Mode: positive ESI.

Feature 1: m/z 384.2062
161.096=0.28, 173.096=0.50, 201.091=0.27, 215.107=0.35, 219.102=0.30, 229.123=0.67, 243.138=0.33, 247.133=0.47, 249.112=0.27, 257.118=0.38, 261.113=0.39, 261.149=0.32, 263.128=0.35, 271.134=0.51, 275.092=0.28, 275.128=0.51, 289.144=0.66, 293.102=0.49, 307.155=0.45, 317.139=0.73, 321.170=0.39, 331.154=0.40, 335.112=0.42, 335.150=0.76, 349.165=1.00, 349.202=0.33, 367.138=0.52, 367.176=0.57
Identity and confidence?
No confident match or formula. Observed at 4.4 min.

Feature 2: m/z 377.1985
87.045=0.57 <C4H7O2+>, 93.070=0.42 <C7H9+>, 107.086=0.40 <C8H11+>, 119.086=0.41 <C9H11+>, 123.081=0.41 <C8H11O+>, 145.101=0.42 <C11H13+>, 155.071=0.45 <C8H11O3+>, 173.097=0.48 <C12H13O+>, 211.112=0.44, 239.107=0.43, 253.123=0.44, 257.117=0.52 <C16H17O3+>, 271.134=0.45 <C17H19O3+>, 281.152=0.42, 285.114=0.44, 285.150=0.47 <C18H21O3+ loss of C3H8O3>, 299.129=0.63 <C18H19O4+ loss of C3H10O2>, 299.161=0.67, 313.182=0.44 <C20H25O3+ loss of CH2O2 + H2O>, 317.140=0.49 <C18H21O5+ loss of C3H8O>, 327.123=0.40, 327.161=0.43 <C20H23O4+ loss of CH6O2>, 331.192=0.43 <C20H27O4+ loss of CH2O2>, 345.137=0.53, 345.169=0.65, 359.148=0.59, 359.187=0.75 <C21H27O5+ loss of H2O>, 377.198=1.00 <C21H29O6+ precursor>
What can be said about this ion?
Ion formula C21H29O6+; adduct and structure open. Likely class: Prenol lipids. Estimated probability 1.00. Observed at 4.4 min.

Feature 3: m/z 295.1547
93.071=0.33 <C7H9+>, 107.086=0.24 <C8H11+>, 119.086=0.31 <C9H11+>, 121.102=0.29 <C9H13+>, 133.101=0.31 <C10H13+>, 147.081=0.36 <C10H11O+>, 147.117=0.24 <C11H15+>, 157.102=0.32 <C12H13+>, 161.096=0.40 <C11H13O+>, 171.117=0.35 <C13H15+>, 175.076=0.48 <C11H11O2+>, 175.112=0.42 <C12H15O+>, 189.092=0.34 <C12H13O2+>, 189.128=0.53 <C13H17O+>, 193.086=0.30 <C11H13O3+>, 199.112=0.32 <C14H15O+ loss of C2H8O4>, 203.071=0.29, 203.107=0.43 <C13H15O2+ loss of C3H8O3>, 207.101=0.26, 217.088=0.28 <C13H13O3+ loss of C3H10O2>, 217.123=1.00 <C14H17O2+ loss of C2H6O3>, 221.117=0.53 <C13H17O3+ loss of C3H6O2>, 235.097=0.43 <C13H15O4+ loss of C3H8O>, 235.133=0.88 <C14H19O3+ loss of C2H4O2>, 245.118=0.42 <C15H17O3+ loss of CH6O2>, 263.129=0.67 <C15H19O4+ loss of CH4O>, 277.144=0.42 <C16H21O4+ loss of H2O>, 295.155=0.62 <C16H23O5+ precursor>
Best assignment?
Ion formula C16H23O5+; adduct and structure open. Estimated probability 1.00. Observed at 4.5 min.

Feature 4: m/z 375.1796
95.086=0.16 <C7H11+>, 123.081=0.16 <C8H11O+>, 133.101=0.17 <C10H13+>, 135.081=0.20 <C9H11O+>, 171.116=0.16, 173.097=0.16 <C12H13O+>, 175.076=0.16 <C11H11O2+>, 209.133=0.17 <C16H17+>, 227.107=0.20 <C15H15O2+>, 227.142=0.19, 237.129=0.17 <C17H17O+>, 241.122=0.18, 255.102=0.17 <C16H15O3+>, 255.139=0.19 <C17H19O2+>, 269.119=0.23 <C17H17O3+>, 269.154=0.25 <C18H21O2+>, 283.098=0.18, 283.134=0.17 <C18H19O3+ loss of C3H8O3>, 297.113=0.19 <C18H17O4+ loss of C3H10O2>, 297.149=0.31 <C19H21O3+ loss of C2H6O3>, 311.165=0.19 <C20H23O3+ loss of CH2O2 + H2O>, 315.160=0.24 <C19H23O4+ loss of C2H4O2>, 325.144=0.19 <C20H21O4+ loss of CH6O2>, 329.176=0.21 <C20H25O4+ loss of CH2O2>, 343.154=0.29 <C20H23O5+ loss of CH4O>, 357.170=0.35 <C21H25O5+ loss of H2O>, 357.208=0.20, 375.180=1.00 <C21H27O6+ precursor>
What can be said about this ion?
Ion formula C21H27O6+; adduct and structure open. Estimated probability 0.99. Observed at 4.5 min.

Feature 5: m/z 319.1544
81.071=0.16 <C6H9+>, 157.101=0.16 <C12H13+>, 159.117=0.16 <C12H15+>, 161.060=0.20 <C10H9O2+>, 171.117=0.17 <C13H15+>, 185.096=0.19 <C13H13O+>, 185.132=0.16, 187.112=0.16 <C13H15O+>, 199.112=0.26 <C14H15O+>, 203.107=0.17 <C13H15O2+>, 213.091=0.17 <C14H13O2+>, 213.127=0.26, 217.123=0.17 <C14H17O2+>, 227.107=0.22 <C15H15O2+ loss of C3H8O3>, 231.102=0.17 <C14H15O3+ loss of C4H8O2>, 231.138=0.18 <C15H19O2+ loss of C3H4O3>, 241.088=0.18 <C15H13O3+ loss of C3H10O2>, 241.124=0.36 <C16H17O2+ loss of C2H6O3>, 245.118=0.21 <C15H17O3+ loss of C3H6O2>, 259.097=0.33 <C15H15O4+ loss of C3H8O>, 259.134=0.41 <C16H19O3+ loss of C2H4O2>, 273.150=0.30 <C17H21O3+ loss of CH2O2>, 287.093=0.18, 287.129=0.31 <C17H19O4+ loss of CH4O>, 301.108=0.17, 301.145=0.41 <C18H21O4+ loss of H2O>, 301.181=0.26, 319.155=1.00 <C18H23O5+ precursor>
Which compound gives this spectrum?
Ion formula C18H23O5+; adduct and structure open. Estimated probability 0.99. Observed at 4.5 min.

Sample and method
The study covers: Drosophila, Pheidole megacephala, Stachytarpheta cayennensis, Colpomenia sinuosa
Acquired on: Q Exactive
Sample: method: C18 reverse phase, positive mode, Q Exactive; extract: methanol (100%); latitude and longitude as deposited: 21.63 N, 158.04 W; material: seawater dissolved organic matter
Data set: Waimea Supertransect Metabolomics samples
